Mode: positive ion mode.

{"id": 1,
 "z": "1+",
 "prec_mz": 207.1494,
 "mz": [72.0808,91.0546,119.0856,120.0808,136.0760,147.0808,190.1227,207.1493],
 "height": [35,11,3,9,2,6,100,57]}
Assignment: Ion C12H19N2O+, likely [M+H]+ of C12H18N2O; structure open. Class: Benzene and substituted derivatives. Retention 5.2 min. Collision energy 30.
Fragment ions: 72.0808 C4H10N+; 91.0546 C7H7+; 120.0808 C8H10N+ loss of C4H9NO; 147.0808 C10H11O+ loss of C2H8N2; 190.1227 C12H16NO+ loss of NH3; 207.1493 C12H19N2O+ precursor
Chance of each structure for C12H18N2O [M+H]+: N-(4-aminobutyl)-2-phenylacetamide, NCCCCNC(=O)Cc1ccccc1 (in silico) 0.22; something else 0.78

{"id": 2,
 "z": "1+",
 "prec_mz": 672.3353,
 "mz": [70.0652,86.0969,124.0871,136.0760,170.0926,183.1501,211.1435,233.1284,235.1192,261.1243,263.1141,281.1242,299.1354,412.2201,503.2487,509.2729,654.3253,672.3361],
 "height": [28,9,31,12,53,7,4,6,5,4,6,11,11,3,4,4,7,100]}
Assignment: Ion C32H46N7O9+, likely [M+H]+ of C32H45N7O9; structure open. Retention 5.2 min. Collision energy 30.
Fragment ions: 70.0652 C4H8N+; 86.0969 C5H12N+; 124.0871 C6H10N3+; 136.0760 C8H10NO+; 170.0926 C7H12N3O2+; 183.1501 C10H19N2O+; 211.1435 C11H19N2O2+; 233.1284 C13H17N2O2+; 235.1192 C11H15N4O2+; 261.1243 C14H17N2O3+; 263.1141 C12H15N4O3+; 299.1354 C12H19N4O5+; 412.2201 C18H30N5O6+; 509.2729 C23H37N6O7+; 654.3253 C32H44N7O8+ loss of H2O; 672.3361 C32H46N7O9+ precursor

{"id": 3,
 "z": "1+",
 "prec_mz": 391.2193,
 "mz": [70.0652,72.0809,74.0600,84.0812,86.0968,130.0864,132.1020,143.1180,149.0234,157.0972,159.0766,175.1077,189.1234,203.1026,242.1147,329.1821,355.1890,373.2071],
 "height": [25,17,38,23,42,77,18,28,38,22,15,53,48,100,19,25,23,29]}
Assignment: Ion C16H31N4O7+, likely [M+H]+ of C16H30N4O7; structure open. Class: Polypeptides. Retention 5.1 min. Collision energy 30.
Fragment ions: 70.0652 C4H8N+; 72.0809 C4H10N+; 74.0600 C3H8NO+; 84.0812 C5H10N+; 86.0968 C5H12N+; 130.0864 C6H12NO2+; 132.1020 C6H14NO2+; 143.1180 C7H15N2O+; 149.0234 C8H5O3+; 157.0972 C7H13N2O2+; 159.0766 C6H11N2O3+; 175.1077 C7H15N2O3+; 189.1234 C8H17N2O3+; 203.1026 C8H15N2O4+; 329.1821 C14H25N4O5+ loss of C2H6O2
Chance of each structure for C16H30N4O7 [M+H]+: CCC(C)C(NC(=O)CNC(=O)C(NC(=O)C(N)C(C)O)C(C)O)C(=O)O (in silico) 0.05; CC(C)CC(NC(=O)CNC(=O)C(NC(=O)C(N)C(C)O)C(C)O)C(=O)O (in silico) 0.05; something else 0.90

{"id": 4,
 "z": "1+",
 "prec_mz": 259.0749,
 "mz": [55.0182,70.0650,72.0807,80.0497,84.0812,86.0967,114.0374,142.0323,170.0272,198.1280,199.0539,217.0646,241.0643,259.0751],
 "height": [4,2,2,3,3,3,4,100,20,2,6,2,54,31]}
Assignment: Ion C10H15N2O4S+, likely [M+H]+ of C10H14N2O4S; structure open. Class: Carboxylic acids and derivatives. Retention 5.2 min. Collision energy 30.
Fragment ions: 55.0182 C3H3O+; 114.0374 C5H8NS+; 142.0323 C6H8NOS+; 170.0272 C7H8NO2S+ loss of C3H7NO2; 199.0539 C8H11N2O2S+ loss of C2H4O2; 241.0643 C10H13N2O3S+ loss of H2O; 259.0751 C10H15N2O4S+ precursor

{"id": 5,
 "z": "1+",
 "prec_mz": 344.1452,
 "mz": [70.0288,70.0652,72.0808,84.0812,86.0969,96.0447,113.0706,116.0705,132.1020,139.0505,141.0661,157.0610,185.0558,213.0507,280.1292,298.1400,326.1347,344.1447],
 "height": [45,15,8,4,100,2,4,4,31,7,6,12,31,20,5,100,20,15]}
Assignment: The ion is C14H22N3O7+. This ion alone may not settle the call. Retention 5.1 min. Collision energy 30.
Fragment ions: 70.0288 C3H4NO+; 70.0652 C4H8N+; 72.0808 C4H10N+; 84.0812 C5H10N+; 86.0969 C5H12N+; 113.0706 C5H9N2O+; 116.0705 C5H10NO2+; 132.1020 C6H14NO2+; 139.0505 C6H7N2O2+; 141.0661 C6H9N2O2+; 157.0610 C6H9N2O3+; 185.0558 C7H9N2O4+; 213.0507 C8H9N2O5+; 280.1292 C13H18N3O4+ loss of CH2O2 + H2O; 298.1400 C13H20N3O5+ loss of CH2O2; 326.1347 C14H20N3O6+ loss of H2O; 344.1447 C14H22N3O7+ precursor

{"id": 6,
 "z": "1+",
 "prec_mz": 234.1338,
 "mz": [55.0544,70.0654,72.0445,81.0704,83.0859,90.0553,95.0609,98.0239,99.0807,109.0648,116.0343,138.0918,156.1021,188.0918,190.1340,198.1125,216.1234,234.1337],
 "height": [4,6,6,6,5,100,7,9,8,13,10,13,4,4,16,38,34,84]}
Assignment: Ion C10H20NO5+, likely [M+H]+ of C10H19NO5; structure open. Retention 5.1 min. Collision energy 30.
Fragment ions: 55.0544 C4H7+; 70.0654 C4H8N+; 72.0445 C3H6NO+; 81.0704 C6H9+; 83.0859 C6H11+; 90.0553 C3H8NO2+; 98.0239 C4H4NO2+; 99.0807 C6H11O+; 109.0648 C7H9O+; 116.0343 C4H6NO3+; 138.0918 C8H12NO+ loss of C2H8O4; 156.1021 C8H14NO2+ loss of C2H6O3; 188.0918 C8H14NO4+ loss of C2H6O; 198.1125 C10H16NO3+ loss of 2 H2O; 216.1234 C10H18NO4+ loss of H2O; 234.1337 C10H20NO5+ precursor
Chance of each structure for C10H19NO5 [M+H]+: CC(O)C(C)(C)C(O)C(=O)NCCC(=O)O 0.20; CCC(C)(CO)C(O)C(=O)NCCC(=O)O (in silico) 0.10; CC(C)(CCO)C(O)C(=O)NCCC(=O)O 0.03; something else 0.67

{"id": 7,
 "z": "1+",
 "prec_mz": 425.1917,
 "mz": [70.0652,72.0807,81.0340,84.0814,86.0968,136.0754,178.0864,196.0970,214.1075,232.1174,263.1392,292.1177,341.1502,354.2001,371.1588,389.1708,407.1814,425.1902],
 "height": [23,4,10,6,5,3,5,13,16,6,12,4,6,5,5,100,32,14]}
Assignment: Ion C20H29N2O8+, likely [M+H]+ of C20H28N2O8; structure open. Class: Carboxylic acids and derivatives. Retention 5.2 min. Collision energy 30.
Fragment ions: 70.0652 C4H8N+; 72.0807 C4H10N+; 81.0340 C5H5O+; 84.0814 C5H10N+; 86.0968 C5H12N+; 178.0864 C10H12NO2+; 196.0970 C10H14NO3+; 214.1075 C10H16NO4+; 232.1174 C10H18NO5+; 263.1392 C14H19N2O3+; 341.1502 C19H21N2O4+ loss of CH8O4; 389.1708 C20H25N2O6+ loss of 2 H2O; 407.1814 C20H27N2O7+ loss of H2O; 425.1902 C20H29N2O8+ precursor
Chance of each structure for C20H28N2O8 [M+H]+: O=C(O)C(Cc1ccccc1)NC(=O)C1CCCN1CC(=O)C(O)C(O)C(O)CO (in silico) 0.10; O=C(O)C(Cc1ccccc1)NC(=O)C1CCCN1CC1(O)OC(CO)C(O)C1O (in silico) 0.09; something else 0.81

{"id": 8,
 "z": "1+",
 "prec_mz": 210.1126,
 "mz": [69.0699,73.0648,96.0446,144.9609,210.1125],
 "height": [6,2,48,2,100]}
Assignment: Best ion formula, uncertain: C11H16NO3+. Retention 5.2 min. Collision energy 30.
Fragment ions: 69.0699 C5H9+; 73.0648 C4H9O+; 96.0446 C5H6NO+; 210.1125 C11H16NO3+ precursor
Chance of each structure for C11H15NO3 [M+H]+: 6-(4-oxo-1-pyridinyl)hexanoic acid, O=C(O)CCCCCn1ccc(=O)cc1 0.11; 6-pyridin-3-yloxyhexanoic acid, O=C(O)CCCCCOc1cccnc1 0.05; something else 0.84

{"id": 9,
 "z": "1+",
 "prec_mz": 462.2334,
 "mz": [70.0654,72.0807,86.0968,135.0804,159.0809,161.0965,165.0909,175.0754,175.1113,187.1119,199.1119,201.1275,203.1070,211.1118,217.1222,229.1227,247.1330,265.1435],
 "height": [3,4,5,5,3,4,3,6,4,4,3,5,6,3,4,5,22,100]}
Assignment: Ion C21H36NO10+, likely [M+NH4]+ of C21H32O10; structure open. Retention 5.3 min. Collision energy 30.
Fragment ions: 135.0804 C9H11O+; 175.0754 C11H11O2+; 187.1119 C13H15O+; 201.1275 C14H17O+; 203.1070 C13H15O2+; 229.1227 C15H17O2+; 247.1330 C15H19O3+; 265.1435 C15H21O4+
Chance of each structure for C21H32O10 [M+NH4]+: dihydrophaseic acid 4-O-glucoside, CC(C=CC1(O)C2(C)COC1(C)CC(OC1OC(CO)C(O)C(O)C1O)C2)=CC(=O)O 0.27; CC1C2(OC3OC(CO)C(O)C(O)C3O)CC34CC(=O)OC3(CC(O)C4C)C1(C)CO2 0.05; something else 0.68

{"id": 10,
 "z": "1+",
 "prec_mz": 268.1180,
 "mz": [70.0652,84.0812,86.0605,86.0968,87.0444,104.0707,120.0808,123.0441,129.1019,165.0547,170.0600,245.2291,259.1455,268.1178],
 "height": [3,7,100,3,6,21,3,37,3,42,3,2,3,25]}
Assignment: Ion C13H18NO5+, likely [M+H]+ of C13H17NO5; structure open. Class: Carboxylic acids and derivatives. Retention 5.1 min. Collision energy 30.
Fragment ions: 84.0812 C5H10N+; 86.0605 C4H8NO+; 87.0444 C4H7O2+; 104.0707 C4H10NO2+; 123.0441 C7H7O2+; 165.0547 C9H9O3+; 268.1178 C13H18NO5+ precursor
Chance of each structure for C13H17NO5 [M+H]+: O=C(O)CCCNC(=O)CCc1ccc(O)c(O)c1 (in silico) 0.22; something else 0.78

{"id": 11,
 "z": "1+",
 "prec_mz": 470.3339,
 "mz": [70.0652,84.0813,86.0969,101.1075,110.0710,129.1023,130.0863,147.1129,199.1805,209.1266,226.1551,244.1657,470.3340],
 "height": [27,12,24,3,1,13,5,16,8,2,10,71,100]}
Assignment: The ion is C23H44N5O5+. Class: Polypeptides. Retention 5.2 min. Collision energy 30.
Fragment ions: 70.0652 C4H8N+; 84.0813 C5H10N+; 86.0969 C5H12N+; 101.1075 C5H13N2+; 129.1023 C6H13N2O+; 130.0863 C6H12NO2+; 147.1129 C6H15N2O2+; 199.1805 C11H23N2O+; 226.1551 C11H20N3O2+; 244.1657 C11H22N3O3+; 470.3340 C23H44N5O5+ precursor

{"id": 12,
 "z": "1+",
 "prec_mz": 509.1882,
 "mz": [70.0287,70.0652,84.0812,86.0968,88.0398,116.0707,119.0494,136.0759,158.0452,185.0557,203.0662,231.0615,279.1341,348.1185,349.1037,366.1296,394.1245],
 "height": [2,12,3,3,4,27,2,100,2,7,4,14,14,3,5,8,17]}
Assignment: Ion C22H29N4O10+, likely [M+H]+ of C22H28N4O10; structure open. Retention 5.2 min. Collision energy 30.
Fragment ions: 70.0652 C4H8N+; 116.0707 C5H10NO2+; 136.0759 C8H10NO+; 185.0557 C7H9N2O4+; 231.0615 C8H11N2O6+; 279.1341 C14H19N2O4+; 349.1037 C16H17N2O7+; 366.1296 C16H20N3O7+; 394.1245 C17H20N3O8+
Chance of each structure for C22H28N4O10 [M+H]+: NC(CC(=O)O)C(=O)NC(CC(=O)O)C(=O)NC(Cc1ccc(O)cc1)C(=O)N1CCCC1C(=O)O (in silico) 0.22; something else 0.78

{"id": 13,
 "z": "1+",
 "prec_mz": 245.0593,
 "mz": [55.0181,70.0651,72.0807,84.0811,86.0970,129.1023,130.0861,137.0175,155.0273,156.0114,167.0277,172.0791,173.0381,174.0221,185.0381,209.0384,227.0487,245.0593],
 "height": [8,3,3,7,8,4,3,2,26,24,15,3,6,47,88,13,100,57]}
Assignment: Ion C9H13N2O4S+, likely [M+H]+ of C9H12N2O4S; structure open. Retention 5.3 min. Collision energy 30.
Fragment ions: 55.0181 C3H3O+; 84.0811 C5H10N+; 155.0273 C6H7N2OS+ loss of C3H6O3; 156.0114 C6H6NO2S+ loss of C3H7NO2; 167.0277 C7H7N2OS+ loss of C2H6O3; 173.0381 C6H9N2O2S+ loss of C3H4O2; 174.0221 C6H8NO3S+ loss of C3H5NO; 185.0381 C7H9N2O2S+ loss of C2H4O2; 209.0384 C9H9N2O2S+ loss of 2 H2O; 227.0487 C9H11N2O3S+ loss of H2O; 245.0593 C9H13N2O4S+ precursor

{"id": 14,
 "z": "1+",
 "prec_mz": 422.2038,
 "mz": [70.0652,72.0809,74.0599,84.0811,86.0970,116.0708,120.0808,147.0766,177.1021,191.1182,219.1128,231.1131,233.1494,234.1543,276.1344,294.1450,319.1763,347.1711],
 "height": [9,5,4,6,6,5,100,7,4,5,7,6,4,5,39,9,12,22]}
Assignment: Ion C19H28N5O6+, likely [M+H]+ of C19H27N5O6; structure open. Class: Polypeptides. Retention 5.3 min. Collision energy 30.
Fragment ions: 70.0652 C4H8N+; 72.0809 C4H10N+; 74.0599 C3H8NO+; 84.0811 C5H10N+; 86.0970 C5H12N+; 116.0708 C5H10NO2+; 120.0808 C8H10N+; 147.0766 C5H11N2O3+; 191.1182 C11H15N2O+; 219.1128 C12H15N2O2+; 231.1131 C13H15N2O2+; 276.1344 C14H18N3O3+; 294.1450 C14H20N3O4+; 319.1763 C16H23N4O3+; 347.1711 C17H23N4O4+ loss of C2H5NO2

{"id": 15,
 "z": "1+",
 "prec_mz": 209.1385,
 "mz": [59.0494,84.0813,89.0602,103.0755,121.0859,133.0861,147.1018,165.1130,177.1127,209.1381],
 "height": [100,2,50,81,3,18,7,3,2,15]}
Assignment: The ion is C9H21O5+. Retention 5.3 min. Collision energy 30.
Fragment ions: 59.0494 C3H7O+; 89.0602 C4H9O2+; 103.0755 C5H11O2+; 133.0861 C6H13O3+ loss of C3H8O2; 147.1018 C7H15O3+ loss of C2H6O2; 209.1381 C9H21O5+ precursor

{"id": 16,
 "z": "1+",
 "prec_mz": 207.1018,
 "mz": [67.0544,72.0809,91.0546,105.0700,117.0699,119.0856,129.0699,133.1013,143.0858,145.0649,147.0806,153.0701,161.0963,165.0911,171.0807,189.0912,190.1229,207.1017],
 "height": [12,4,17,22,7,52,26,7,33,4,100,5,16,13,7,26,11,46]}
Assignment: The ion is C12H15O3+. Retention 5.2 min. Collision energy 30.
Fragment ions: 67.0544 C5H7+; 91.0546 C7H7+; 105.0700 C8H9+; 117.0699 C9H9+ loss of C3H6O3; 119.0856 C9H11+ loss of C3H4O3; 129.0699 C10H9+ loss of C2H6O3; 133.1013 C10H13+ loss of C2H2O3; 143.0858 C11H11+ loss of CH2O2 + H2O; 147.0806 C10H11O+ loss of C2H4O2; 153.0701 C12H9+ loss of 3 H2O; 161.0963 C11H13O+ loss of CH2O2; 165.0911 C10H13O2+ loss of C2H2O; 171.0807 C12H11O+ loss of 2 H2O; 189.0912 C12H13O2+ loss of H2O; 207.1017 C12H15O3+ precursor

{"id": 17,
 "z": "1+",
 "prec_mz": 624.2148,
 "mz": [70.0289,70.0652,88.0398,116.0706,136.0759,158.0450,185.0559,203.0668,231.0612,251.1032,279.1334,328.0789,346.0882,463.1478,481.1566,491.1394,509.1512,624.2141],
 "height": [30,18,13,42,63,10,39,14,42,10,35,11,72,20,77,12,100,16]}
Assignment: Ion C26H34N5O13+, likely [M+H]+ of C26H33N5O13; structure open. Retention 5.2 min. Collision energy 30.
Fragment ions: 70.0289 C3H4NO+; 70.0652 C4H8N+; 88.0398 C3H6NO2+; 116.0706 C5H10NO2+; 136.0759 C8H10NO+; 158.0450 C6H8NO4+; 185.0559 C7H9N2O4+; 203.0668 C7H11N2O5+; 231.0612 C8H11N2O6+; 251.1032 C12H15N2O4+; 279.1334 C14H19N2O4+; 346.0882 C12H16N3O9+; 481.1566 C20H25N4O10+; 491.1394 C18H25N3O13+•; 509.1512 C21H25N4O11+; 624.2141 C26H34N5O13+ precursor

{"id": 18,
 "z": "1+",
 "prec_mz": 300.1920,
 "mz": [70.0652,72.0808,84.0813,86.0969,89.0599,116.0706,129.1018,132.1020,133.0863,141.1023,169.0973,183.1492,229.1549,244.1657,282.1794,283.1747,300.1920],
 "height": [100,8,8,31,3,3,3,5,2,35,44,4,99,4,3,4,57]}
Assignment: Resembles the [M+H]+ spectrum of diprotin A (CCC(C)C(N)C(=O)N1CCCC1C(=O)NC(C(=O)O)C(C)CC, m/z 342.2387); the precursor differs by -C3H6. Formula C14H25N3O4, [M+H]+. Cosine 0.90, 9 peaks. Retention 5.1 min. Collision energy 30.
Fragment ions: 70.0652 C4H8N+; 72.0808 C4H10N+; 84.0813 C5H10N+; 86.0969 C5H12N+; 116.0706 C5H10NO2+; 129.1018 C6H13N2O+; 132.1020 C6H14NO2+; 141.1023 C7H13N2O+; 169.0973 C8H13N2O2+; 183.1492 C10H19N2O+; 229.1549 C11H21N2O3+ loss of C3H5NO; 300.1920 C14H26N3O4+ precursor

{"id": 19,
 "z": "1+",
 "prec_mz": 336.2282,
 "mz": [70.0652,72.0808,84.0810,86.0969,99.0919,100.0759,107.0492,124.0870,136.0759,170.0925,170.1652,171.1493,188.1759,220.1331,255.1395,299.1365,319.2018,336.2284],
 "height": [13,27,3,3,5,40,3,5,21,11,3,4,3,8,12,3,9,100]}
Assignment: Ion C18H30N3O3+, likely [M+H]+ of C18H29N3O3; structure open. Retention 5.2 min. Collision energy 30.
Fragment ions: 70.0652 C4H8N+; 72.0808 C4H10N+; 84.0810 C5H10N+; 86.0969 C5H12N+; 99.0919 C5H11N2+; 100.0759 C5H10NO+; 107.0492 C7H7O+; 124.0870 C6H10N3+; 136.0759 C8H10NO+; 170.0925 C7H12N3O2+; 170.1652 C9H20N3+; 171.1493 C9H19N2O+; 188.1759 C9H22N3O+; 220.1331 C13H18NO2+; 319.2018 C18H27N2O3+ loss of NH3; 336.2284 C18H30N3O3+ precursor

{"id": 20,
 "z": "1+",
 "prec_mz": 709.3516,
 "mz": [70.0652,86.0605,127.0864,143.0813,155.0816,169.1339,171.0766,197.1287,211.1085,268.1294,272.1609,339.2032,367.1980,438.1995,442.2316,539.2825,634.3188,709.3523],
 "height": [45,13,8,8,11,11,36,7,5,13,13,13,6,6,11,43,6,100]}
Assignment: Ion C31H49N8O11+, likely [M+H]+ of C31H48N8O11; structure open. Class: Polypeptides. Retention 5.1 min. Collision energy 30.
Fragment ions: 70.0652 C4H8N+; 86.0605 C4H8NO+; 127.0864 C6H11N2O+; 143.0813 C6H11N2O2+; 155.0816 C7H11N2O2+; 169.1339 C9H17N2O+; 171.0766 C7H11N2O3+; 197.1287 C10H17N2O2+; 211.1085 C10H15N2O3+; 268.1294 C12H18N3O4+; 272.1609 C12H22N3O4+; 438.1995 C19H28N5O7+; 539.2825 C24H39N6O8+; 634.3188 C29H44N7O9+ loss of C2H5NO2; 709.3523 C31H49N8O11+ precursor

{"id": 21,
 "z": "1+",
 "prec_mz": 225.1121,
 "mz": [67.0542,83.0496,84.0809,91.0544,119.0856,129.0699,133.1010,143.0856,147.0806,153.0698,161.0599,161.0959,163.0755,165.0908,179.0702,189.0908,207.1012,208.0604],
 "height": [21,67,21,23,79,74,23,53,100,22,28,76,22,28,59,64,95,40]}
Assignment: Formula only (level 4): C12H16O4, [M+H]+. Retention 5.2 min. Collision energy 30.
Fragment ions: 67.0542 C5H7+; 83.0496 C5H7O+; 91.0544 C7H7+; 119.0856 C9H11+; 129.0699 C10H9+ loss of C2H8O4; 133.1010 C10H13+ loss of C2H4O4; 143.0856 C11H11+ loss of CH6O4; 147.0806 C10H11O+ loss of C2H6O3; 153.0698 C12H9+ loss of H8O4; 161.0599 C10H9O2+ loss of C2H8O2; 161.0959 C11H13O+ loss of CH2O2 + H2O; 163.0755 C10H11O2+ loss of C2H6O2; 165.0908 C10H13O2+ loss of C2H4O2; 179.0702 C10H11O3+ loss of C2H6O; 189.0908 C12H13O2+ loss of 2 H2O; 207.1012 C12H15O3+ loss of H2O

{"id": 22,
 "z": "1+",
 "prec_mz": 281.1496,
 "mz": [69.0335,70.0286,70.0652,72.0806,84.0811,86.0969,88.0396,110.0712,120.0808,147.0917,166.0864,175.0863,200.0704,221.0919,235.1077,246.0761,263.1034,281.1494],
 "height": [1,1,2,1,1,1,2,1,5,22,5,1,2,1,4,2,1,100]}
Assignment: Best ion formula, uncertain: C14H21N2O4+. Retention 5.3 min. Collision energy 30.
Fragment ions: 70.0652 C4H8N+; 86.0969 C5H12N+; 88.0396 C3H6NO2+; 120.0808 C8H10N+; 147.0917 C9H11N2+; 166.0864 C9H12NO2+; 175.0863 C10H11N2O+; 200.0704 C12H10NO2+ loss of C2H11NO2; 235.1077 C12H15N2O3+ loss of C2H6O; 281.1494 C14H21N2O4+ precursor

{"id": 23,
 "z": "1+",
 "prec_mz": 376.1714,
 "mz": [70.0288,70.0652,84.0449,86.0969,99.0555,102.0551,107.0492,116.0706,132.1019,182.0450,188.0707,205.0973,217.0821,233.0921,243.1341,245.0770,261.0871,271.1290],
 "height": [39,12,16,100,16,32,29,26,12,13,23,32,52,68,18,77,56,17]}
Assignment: Ion C15H26N3O8+, likely [M+H]+ of C15H25N3O8; structure open. Retention 5.1 min. Collision energy 30.
Fragment ions: 70.0288 C3H4NO+; 70.0652 C4H8N+; 84.0449 C4H6NO+; 86.0969 C5H12N+; 99.0555 C4H7N2O+; 102.0551 C4H8NO2+; 107.0492 C7H7O+; 116.0706 C5H10NO2+; 132.1019 C6H14NO2+; 182.0450 C8H8NO4+; 188.0707 C11H10NO2+; 205.0973 C11H13N2O2+; 217.0821 C8H13N2O5+; 233.0921 C12H13N2O3+; 243.1341 C11H19N2O4+; 245.0770 C9H13N2O6+; 261.0871 C13H13N2O4+; 271.1290 C12H19N2O5+
Chance of each structure for C15H25N3O8 [M+H]+: Asp-Glu-Ile, CCC(C)C(NC(=O)C(CCC(=O)O)NC(=O)C(N)CC(=O)O)C(=O)O 0.09; Asp-Glu-Leu, CC(C)CC(NC(=O)C(CCC(=O)O)NC(=O)C(N)CC(=O)O)C(=O)O 0.08; something else 0.83

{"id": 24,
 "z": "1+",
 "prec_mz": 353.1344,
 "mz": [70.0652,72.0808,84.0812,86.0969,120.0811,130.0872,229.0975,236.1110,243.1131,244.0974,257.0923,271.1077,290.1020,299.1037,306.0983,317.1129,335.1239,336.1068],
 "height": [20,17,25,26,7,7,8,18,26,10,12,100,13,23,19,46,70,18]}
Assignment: The ion is C16H21N2O7+. Retention 5.1 min. Collision energy 30.
Fragment ions: 70.0652 C4H8N+; 72.0808 C4H10N+; 84.0812 C5H10N+; 86.0969 C5H12N+; 120.0811 C8H10N+; 130.0872 C6H12NO2+; 229.0975 C13H13N2O2+; 243.1131 C14H15N2O2+; 244.0974 C14H14NO3+; 257.0923 C14H13N2O3+ loss of C2H8O4; 271.1077 C15H15N2O3+ loss of CH6O4; 290.1020 C15H16NO5+ loss of CH5NO2; 299.1037 C16H15N2O4+ loss of 3 H2O; 306.0983 C15H16NO6+ loss of CH5NO; 317.1129 C16H17N2O5+ loss of 2 H2O; 335.1239 C16H19N2O6+ loss of H2O

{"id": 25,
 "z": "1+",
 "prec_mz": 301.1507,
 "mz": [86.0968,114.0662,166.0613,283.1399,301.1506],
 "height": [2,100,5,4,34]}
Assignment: Ion C12H21N4O5+, likely [M+H]+ of C12H20N4O5; structure open. Retention 5.1 min. Collision energy 30.
Fragment ions: 114.0662 C4H8N3O+; 166.0613 C7H8N3O2+; 283.1399 C12H19N4O4+ loss of H2O; 301.1506 C12H21N4O5+ precursor

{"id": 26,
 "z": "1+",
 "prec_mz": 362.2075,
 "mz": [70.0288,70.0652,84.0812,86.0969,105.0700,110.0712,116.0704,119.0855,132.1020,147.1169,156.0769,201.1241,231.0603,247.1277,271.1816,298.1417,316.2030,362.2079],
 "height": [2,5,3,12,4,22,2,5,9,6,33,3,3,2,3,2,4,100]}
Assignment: Best ion formula, uncertain: C19H28N3O4+. Retention 5.1 min. Collision energy 30.
Fragment ions: 70.0288 C3H4NO+; 70.0652 C4H8N+; 84.0812 C5H10N+; 86.0969 C5H12N+; 105.0700 C8H9+; 110.0712 C5H8N3+; 116.0704 C5H10NO2+; 119.0855 C9H11+; 132.1020 C6H14NO2+; 147.1169 C11H15+; 156.0769 C6H10N3O2+; 201.1241 C9H17N2O3+; 271.1816 C17H23N2O+ loss of C2H5NO3; 316.2030 C18H26N3O2+ loss of CH2O2; 362.2079 C19H28N3O4+ precursor

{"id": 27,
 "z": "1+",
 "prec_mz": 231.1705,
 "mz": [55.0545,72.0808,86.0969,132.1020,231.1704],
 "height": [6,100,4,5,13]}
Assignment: Ion C11H23N2O3+, likely [M+H]+ of C11H22N2O3; structure open. Retention 5.2 min. Collision energy 30.
Fragment ions: 55.0545 C4H7+; 72.0808 C4H10N+; 132.1020 C6H14NO2+ loss of C5H9NO; 231.1704 C11H23N2O3+ precursor
Chance of each structure for C11H22N2O3 [M+H]+: Valylleucine, CC(C)CC(NC(=O)C(N)C(C)C)C(=O)O 0.08; ValylIsoleucine, CCC(C)C(NC(=O)C(N)C(C)C)C(=O)O 0.05; something else 0.87

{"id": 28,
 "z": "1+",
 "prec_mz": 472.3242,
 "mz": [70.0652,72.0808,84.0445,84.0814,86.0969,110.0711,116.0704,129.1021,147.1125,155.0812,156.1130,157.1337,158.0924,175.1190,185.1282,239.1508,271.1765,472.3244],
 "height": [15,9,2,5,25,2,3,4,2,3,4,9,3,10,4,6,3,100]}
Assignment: Ion C21H42N7O5+, likely [M+H]+ of C21H41N7O5; structure open. Class: Polypeptides. Retention 5.2 min. Collision energy 30.
Fragment ions: 70.0652 C4H8N+; 72.0808 C4H10N+; 84.0445 C4H6NO+; 84.0814 C5H10N+; 86.0969 C5H12N+; 110.0711 C5H8N3+; 116.0704 C5H10NO2+; 129.1021 C6H13N2O+; 147.1125 C6H15N2O2+; 155.0812 C7H11N2O2+; 156.1130 C7H14N3O+; 157.1337 C8H17N2O+; 158.0924 C6H12N3O2+; 175.1190 C6H15N4O2+; 185.1282 C9H17N2O2+; 239.1508 C11H19N4O2+; 271.1765 C12H23N4O3+; 472.3244 C21H42N7O5+ precursor

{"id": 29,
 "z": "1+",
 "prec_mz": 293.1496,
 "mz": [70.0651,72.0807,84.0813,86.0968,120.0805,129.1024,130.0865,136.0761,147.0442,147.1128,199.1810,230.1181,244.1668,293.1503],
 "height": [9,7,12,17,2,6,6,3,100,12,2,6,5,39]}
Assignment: Ion C15H21N2O4+, likely [M+H]+ of C15H20N2O4; structure open. Class: Cinnamic acids and derivatives. Retention 5.1 min. Collision energy 30.
Fragment ions: 70.0651 C4H8N+; 72.0807 C4H10N+; 84.0813 C5H10N+; 86.0968 C5H12N+; 129.1024 C6H13N2O+; 130.0865 C6H12NO2+; 147.0442 C9H7O2+; 147.1128 C6H15N2O2+; 230.1181 C14H16NO2+ loss of CH5NO2; 293.1503 C15H21N2O4+ precursor
Chance of each structure for C15H20N2O4 [M+H]+: NC(CCCCNC(=O)C=Cc1ccc(O)cc1)C(=O)O (in silico) 0.25; something else 0.75

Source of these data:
Instrument: Thermo Q Exactive Orbitrap
Study design: Mouse intestinal contents were profiled by untargeted metabolomics to see how enterotoxigenic Bacteroides fragilis and its toxin BFT change the gut metabolome.
Run type: pooled QC
This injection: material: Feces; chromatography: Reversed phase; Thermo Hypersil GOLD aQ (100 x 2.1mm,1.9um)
Dataset: An anaerobic pathogen operates oxidative metabolism to colonize the inflamed intestine
